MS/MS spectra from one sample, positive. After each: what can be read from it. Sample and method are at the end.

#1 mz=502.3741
above 20% of base peak: 71.0861 [C5H11+] 85.1017 [C6H13+] 89.0601 121.0649 [C8H9O+] 133.0861 165.0906 [C10H13O2+] 177.1115 209.1180 [C12H17O3+] 247.2055 [C17H27O+] 291.2314 359.2057 [C18H31O7+] 485.3470 [C27H49O7+ loss of NH3]. below 20%: 57.0707 [C4H9+] 86.0966 121.0577 147.0808 [C10H11O+] 234.0241 286.1193 312.1693 315.1801 [C16H27O6+] 443.2597.
What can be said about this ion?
The ion is C27H52NO7+. Likely class: Benzene and substituted derivatives. RT 7.4 min.

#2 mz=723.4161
above 20% of base peak: 69.0705 [C5H9+] 87.0810 [C5H11O+] 173.1537 [C10H21O2+] 229.1436 [C12H21O4+] 249.1332 [C11H21O6+] 343.2111 [C18H31O6+]. below 20%: 66.9671 69.0340 [C4H5O+] 81.0340 [C5H5O+] 97.0657 [C6H9O+] 99.0445 [C5H7O2+] 121.0182 124.8804 135.0655 [C5H11O4+] 184.0744 203.1281 [C10H19O4+] 231.1230 [C11H19O5+] 333.1502 335.4122 345.1903 [C17H29O7+] 363.2012 [C17H31O8+] 410.3023 459.2588 [C23H39O9+] 490.0920 573.3258 639.2305.
Best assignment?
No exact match. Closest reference: Hormonemate, CCC(C)C(O)C(=O)OC(C(=O)OC(C(=O)OC(C(=O)OC(C(=O)OCC(O)C(O)C(O)C(O)CO)C(C)CC)C(C)CC)C(C)CC)C(C)CC ([M+H]+ 753.4267), shifted by -30.0106 (-CH2O). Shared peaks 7, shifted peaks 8. Ion C35H63O15+, neutral C35H62O15. Treat the relationship as a lead only. RT 7.4 min.

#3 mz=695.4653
above 20% of base peak: 597.4869 [C39H65O4+ loss of H3PO4]. below 20%: 67.0550 [C5H7+] 76.9410 79.0548 [C6H7+] 81.0704 [C6H9+] 82.9297 83.0859 [C6H11+] 95.0858 [C7H11+] 97.0573 109.1012 [C8H13+] 159.1176 [C12H15+] 243.8024 261.2211 [C18H29O+] 317.2477 [C21H33O2+] 337.2727 [C21H37O3+] 431.2973 567.8387.
What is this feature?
Ion C39H68O8P+, likely [M+H]+ of C39H67O8P; structure open. Likely class: Glycerophospholipids. RT 7.5 min.

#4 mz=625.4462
above 20% of base peak: 291.1953 [C18H27O3+] 625.4475 [C39H61O6+ (precursor)]. below 20%: 67.0549 [C5H7+] 69.0706 [C5H9+] 79.0549 [C6H7+] 81.0704 [C6H9+] 83.0860 [C6H11+] 91.0547 [C7H7+] 93.0704 [C7H9+] 95.0861 [C7H11+] 97.0288 [C5H5O2+] 97.0652 97.1016 [C7H13+] 105.0703 [C8H9+] 107.0859 [C8H11+] 109.1016 [C8H13+] 119.0857 [C9H11+] 121.1015 [C9H13+] 125.0962 [C8H13O+] 131.0855 [C10H11+] 133.1011 [C10H13+] 135.1169 [C10H15+] 145.1008 [C11H13+] 147.0804 147.1172 [C11H15+] 149.1328 [C11H17+] 159.1169 [C12H15+] 161.1326 [C12H17+] 173.1322 189.1124 195.1387 223.1326 [C13H19O3+] 261.2226 273.1849 [C18H25O2+] 335.2573 607.4363.
What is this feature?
Tentative composition C39H61O6+. RT 7.9 min.

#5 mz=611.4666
above 20% of base peak: 335.2577 [C21H35O3+] 611.4666 [C39H63O5+ (precursor)]. below 20%: 93.0703 [C7H9+] 95.0859 [C7H11+] 107.0858 [C8H11+] 109.1015 [C8H13+] 119.0856 [C9H11+] 121.1014 [C9H13+] 123.1168 [C9H15+] 131.0855 [C10H11+] 133.1011 [C10H13+] 135.1167 [C10H15+] 145.1011 [C11H13+] 147.1168 [C11H15+] 149.1327 [C11H17+] 159.1167 [C12H15+] 161.1323 [C12H17+] 171.1168 [C13H15+] 173.1323 [C13H17+] 175.1480 [C13H19+] 185.1319 [C14H17+] 187.1479 [C14H19+] 239.0945 241.1960 [C18H25+] 257.1891 [C18H25O+] 259.2055 [C18H27O+] 261.2215 [C18H29O+] 285.0095 299.0602 333.2031 333.2422 [C21H33O3+] 355.0699 356.0699 519.4199 [C36H55O2+ loss of C3H8O3] 537.4290 [C36H57O3+ loss of C3H6O2] 593.4550 [C39H61O4+ loss of H2O].
Best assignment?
The ion is C39H63O5+. RT 8.3 min.

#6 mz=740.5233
above 20% of base peak: 599.5029 [C39H67O4+]. below 20%: 67.0549 [C5H7+] 69.0706 79.0550 81.0704 [C6H9+] 83.0860 93.0704 [C7H9+] 95.0859 [C7H11+] 97.1017 107.0859 109.1015 [C8H13+] 119.0859 121.1013 [C9H13+] 123.1168 [C9H15+] 135.1166 137.1327 147.1169 149.1324 161.1323 163.1478 175.1483 184.0737 [C5H15NO4P+] 263.2359 [C18H31O+] 306.2787 [C20H36NO+] 337.2736 [C21H37O3+].
What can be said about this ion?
The ion is C41H75NO8P+. Likely class: Glycerophospholipids. RT 8.4 min.

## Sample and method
Organism: Viburnum dentatum
MS platform: Orbitrap Fusion
Study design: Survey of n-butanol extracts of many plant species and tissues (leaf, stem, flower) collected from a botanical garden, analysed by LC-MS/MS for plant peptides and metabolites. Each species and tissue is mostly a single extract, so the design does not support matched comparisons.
Material: stem
Setting: botanical garden, adult live plants
Data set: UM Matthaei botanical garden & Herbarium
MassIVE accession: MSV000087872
